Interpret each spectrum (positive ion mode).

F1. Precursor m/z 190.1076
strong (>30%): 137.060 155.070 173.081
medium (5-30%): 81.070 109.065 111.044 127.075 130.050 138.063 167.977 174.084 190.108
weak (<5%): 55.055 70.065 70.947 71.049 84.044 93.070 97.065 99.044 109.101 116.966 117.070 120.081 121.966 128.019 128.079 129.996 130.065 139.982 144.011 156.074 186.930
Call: Likely formula C8H12O4 ([M+NH4]+, ion C8H16NO4+). Observed at 1.4 min.
Fragment ions: 81.070 = C6H9+; 109.065 = C7H9O+ (loss of CH7NO3); 111.044 = C6H7O2+ (loss of C2H9NO2); 127.075 = C7H11O2+ (loss of CH5NO2); 137.060 = C8H9O2+ (loss of 2 H2O + NH3); 155.070 = C8H11O3+ (loss of H2O + NH3); 173.081 = C8H13O4+ (loss of NH3); 190.108 = C8H16NO4+ precursor

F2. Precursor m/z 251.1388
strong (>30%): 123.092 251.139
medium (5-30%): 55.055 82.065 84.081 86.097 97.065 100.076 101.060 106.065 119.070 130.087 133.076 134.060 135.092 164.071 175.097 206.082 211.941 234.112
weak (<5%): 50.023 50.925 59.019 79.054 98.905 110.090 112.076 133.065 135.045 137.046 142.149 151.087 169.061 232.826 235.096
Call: Likely formula C13H18N2O3 ([M+H]+, ion C13H19N2O3+). Observed at 1.3 min.
Fragment ions: 55.055 = C4H7+; 79.054 = C6H7+; 82.065 = C5H8N+; 84.081 = C5H10N+; 86.097 = C5H12N+; 97.065 = C6H9O+; 100.076 = C5H10NO+; 101.060 = C5H9O2+; 106.065 = C7H8N+; 112.076 = C6H10NO+; 119.070 = C5H11O3+; 123.092 = C7H11N2+; 130.087 = C6H12NO2+; 133.065 = C9H9O+; 133.076 = C8H9N2+; 134.060 = C8H8NO+; 135.045 = C8H7O2+; 135.092 = C8H11N2+; 151.087 = C8H11N2O+; 164.071 = C9H10NO2+ (loss of C4H9NO); 169.061 = C7H9N2O3+ (loss of C6H10); 206.082 = C11H12NO3+ (loss of C2H7N); 234.112 = C13H16NO3+ (loss of NH3); 251.139 = C13H19N2O3+ precursor

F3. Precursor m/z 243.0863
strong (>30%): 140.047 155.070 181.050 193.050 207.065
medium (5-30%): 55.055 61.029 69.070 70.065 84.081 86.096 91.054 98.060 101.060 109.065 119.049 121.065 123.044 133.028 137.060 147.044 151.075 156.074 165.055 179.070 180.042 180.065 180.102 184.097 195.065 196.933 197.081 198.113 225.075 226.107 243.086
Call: Formula C11H14O6 ([M+H]+), rings plus double bonds: 5. No structure assigned. Observed at 1.3 min.
Fragment ions: 55.055 = C4H7+; 61.029 = C2H5O2+; 69.070 = C5H9+; 91.054 = C7H7+; 101.060 = C5H9O2+; 109.065 = C7H9O+; 119.049 = C8H7O+; 121.065 = C8H9O+; 123.044 = C7H7O2+; 133.028 = C8H5O2+; 137.060 = C8H9O2+; 140.047 = C7H8O3+•; 147.044 = C9H7O2+ (loss of C2H8O4); 151.075 = C9H11O2+ (loss of C2H4O4); 155.070 = C8H11O3+ (loss of C3H4O3); 165.055 = C9H9O3+ (loss of C2H6O3); 179.070 = C10H11O3+ (loss of CH2O2 + H2O); 180.042 = C9H8O4+•; 181.050 = C9H9O4+ (loss of C2H6O2); 193.050 = C10H9O4+ (loss of CH6O2); 195.065 = C10H11O4+ (loss of CH4O2); 197.081 = C10H13O4+ (loss of CH2O2); 207.065 = C11H11O4+ (loss of 2 H2O); 225.075 = C11H13O5+ (loss of H2O); 243.086 = C11H15O6+ precursor

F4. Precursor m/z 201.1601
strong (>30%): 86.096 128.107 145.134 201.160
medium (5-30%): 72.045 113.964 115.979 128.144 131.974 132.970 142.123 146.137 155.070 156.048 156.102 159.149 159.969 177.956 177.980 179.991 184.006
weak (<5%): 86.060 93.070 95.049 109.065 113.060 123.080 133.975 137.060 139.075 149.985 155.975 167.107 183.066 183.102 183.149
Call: C10H20N2O2, [M+H]+: CCC(=O)NCCCCCNC(C)=O or an isomer (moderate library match). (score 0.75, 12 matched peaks). Observed at 1.4 min.
Fragment ions: 72.045 = C3H6NO+; 86.060 = C4H8NO+; 86.096 = C5H12N+; 95.049 = C6H7O+; 128.107 = C7H14NO+ (loss of C3H7NO); 142.123 = C8H16NO+ (loss of C2H5NO); 145.134 = C7H17N2O+ (loss of C3H4O); 159.149 = C8H19N2O+ (loss of C2H2O); 183.149 = C10H19N2O+ (loss of H2O); 201.160 = C10H21N2O2+ precursor

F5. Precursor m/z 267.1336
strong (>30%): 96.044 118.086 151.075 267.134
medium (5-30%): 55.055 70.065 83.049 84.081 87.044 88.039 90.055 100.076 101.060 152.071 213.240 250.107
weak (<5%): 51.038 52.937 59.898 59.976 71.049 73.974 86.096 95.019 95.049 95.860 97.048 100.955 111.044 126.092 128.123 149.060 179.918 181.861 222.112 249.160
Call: Ion formula C13H19N2O4+; adduct and structure open. Observed at 1.3 min.
Fragment ions: 55.055 = C4H7+; 70.065 = C4H8N+; 71.049 = C4H7O+; 83.049 = C5H7O+; 84.081 = C5H10N+; 86.096 = C5H12N+; 87.044 = C4H7O2+; 88.039 = C3H6NO2+; 90.055 = C3H8NO2+; 95.049 = C6H7O+; 96.044 = C5H6NO+; 100.076 = C5H10NO+; 101.060 = C5H9O2+; 111.044 = C6H7O2+; 118.086 = C5H12NO2+; 126.092 = C7H12NO+; 149.060 = C9H9O2+; 151.075 = C9H11O2+; 152.071 = C8H10NO2+; 222.112 = C12H16NO3+ (loss of CH3NO); 250.107 = C13H16NO4+ (loss of NH3); 267.134 = C13H19N2O4+ precursor
